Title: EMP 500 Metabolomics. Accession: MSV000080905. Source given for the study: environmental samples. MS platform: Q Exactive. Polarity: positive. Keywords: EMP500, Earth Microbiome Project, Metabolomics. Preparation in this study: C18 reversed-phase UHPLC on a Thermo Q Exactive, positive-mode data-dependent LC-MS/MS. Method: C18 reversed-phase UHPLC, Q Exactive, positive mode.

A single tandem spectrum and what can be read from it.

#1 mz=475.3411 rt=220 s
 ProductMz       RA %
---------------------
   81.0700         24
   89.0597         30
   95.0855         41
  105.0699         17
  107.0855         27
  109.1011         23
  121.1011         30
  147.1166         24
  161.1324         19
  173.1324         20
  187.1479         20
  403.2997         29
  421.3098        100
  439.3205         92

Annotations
1 (475.3411): Likely formula C29H46O5 ([M+H]+, ion C29H47O5+). Confidence 0.84.
Ranked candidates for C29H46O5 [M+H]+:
- 16-Desacetylfusidic acid, CC(C)=CCCC(C(=O)O)=C1C(O)CC2(C)C1CC(O)C1C3(C)CCC(O)C(C)C3CCC12C 0.33
- 16-deacetoxy-7beta-hydroxyfusidic acid, CC(C)=CCCC(C(=O)O)=C1CCC2(C)C1CC(O)C1C3(C)CCC(O)C(C)C3CC(O)C12C 0.06
- other 0.61
Peak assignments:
- m/z 439.3205 C29H43O3+ loss of 2 H2O
- m/z 421.3098 C29H41O2+ loss of 3 H2O
- m/z 403.2997 C29H39O+ loss of H8O4
- m/z 187.1479 C14H19+
- m/z 173.1324 C13H17+
- m/z 161.1324 C12H17+
- m/z 147.1166 C11H15+
- m/z 121.1011 C9H13+
- m/z 109.1011 C8H13+
- m/z 107.0855 C8H11+
- m/z 105.0699 C8H9+
- m/z 95.0855 C7H11+
- m/z 81.0700 C6H9+
